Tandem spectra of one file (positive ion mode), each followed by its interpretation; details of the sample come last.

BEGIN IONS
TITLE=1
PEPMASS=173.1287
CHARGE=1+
71.049 7 C4H7O+
81.070 9 C6H9+
83.049 7 C5H7O+
85.065 7 C5H9O+
93.070 6 C7H9+
95.049 8 C6H7O+
95.086 9 C7H11+
97.065 19 C6H9O+
99.044 10 C5H7O2+
99.081 15 C6H11O+
99.092 33 C5H11N2+
100.076 100 C5H10NO+
109.065 14 C7H9O+
117.102 26 C5H13N2O+
127.075 18 C7H11O2+
137.060 13
155.070 11
155.107 16
END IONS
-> Ion C8H17N2O2+, likely [M+H]+ of C8H16N2O2; structure open. Likely class: Carboxylic acids and derivatives. (p = 0.95). Retention time: 0.6 min.
Candidates for C8H16N2O2 [M+H]+, with the chance of each: 0.08 N-[2-(propanoylamino)ethyl]propanamide, CCC(=O)NCCNC(=O)CC; 0.07 CCC(=O)NCCCCNC=O (in silico); 0.85 none of these

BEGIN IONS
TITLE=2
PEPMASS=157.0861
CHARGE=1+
55.018 8
55.055 9
69.034 6
69.070 11
71.049 10
79.055 10 C6H7+
83.086 8 C6H11+
93.070 34 C7H9+
95.049 10 C6H7O+
95.085 7 C7H11+
97.029 8
97.065 100 C6H9O+
99.044 31
111.045 20 C6H7O2+
111.081 86 C7H11O+
121.065 12 C8H9O+
139.076 87 C8H11O2+
157.086 14 C8H13O3+ (precursor)
END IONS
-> Level 3: related to the [M+H]+ ion of Terrein, CC=CC1=CC(=O)C(O)C1O, with +H2 (+2.0157 Da). 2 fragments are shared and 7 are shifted. Ion C8H13O3+, neutral C8H12O3. Treat the relationship as a lead only. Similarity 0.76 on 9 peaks. Retention time: 0.8 min.

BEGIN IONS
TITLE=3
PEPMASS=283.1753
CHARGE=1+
87.044 5 C4H7O2+
89.060 100 C4H9O2+
95.049 3
99.044 3
109.065 3
109.843 3
125.059 4
133.086 47 C6H13O3+
177.112 6 C8H17O4+
210.201 3
223.094 3
225.112 4
265.142 7
265.168 3
274.235 3
283.174 6 C12H27O7+ (precursor)
END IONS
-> The ion is C12H27O7+. Likely class: Organooxygen compounds. (p = 1.00). Retention time: 1.5 min.

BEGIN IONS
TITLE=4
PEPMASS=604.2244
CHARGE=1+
88.039 6
167.070 11 C9H11O3+
177.055 8 C10H9O3+
181.050 100 C9H9O4+
209.081 10 C11H13O4+
245.139 11 C12H21O5+
END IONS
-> The ion is C26H38NO15+. Likely class: Tannins. (p = 1.00). Retention time: 2.4 min.

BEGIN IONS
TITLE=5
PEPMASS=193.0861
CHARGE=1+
93.070 15 C7H9+
95.050 13 C6H7O+
99.081 19
105.070 64 C8H9+
107.085 16 C8H11+
109.065 7 C7H9O+
115.055 7 C9H7+
119.086 18 C9H11+
133.065 69 C9H9O+
133.101 33
135.080 44 C9H11O+
147.081 12 C10H11O+
147.117 16
151.112 11
161.060 100 C10H9O2+
175.076 8 C11H11O2+
175.112 13
193.086 20 C11H13O3+ (precursor)
END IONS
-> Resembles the [M+H-H2O]+ spectrum of Genipin (COC(=O)C1=COC(O)C2C(CO)=CCC12, m/z 209.0808); the precursor differs by -O. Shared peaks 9, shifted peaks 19. Ion formula C11H13O3+. Treat the relationship as a lead only. Retention time: 2.7 min.

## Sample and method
Organism or sample type: Homo sapiens
Instrument: Q Exactive
Material: skin swab
Title: Pharm vs Control Skin study
Accession: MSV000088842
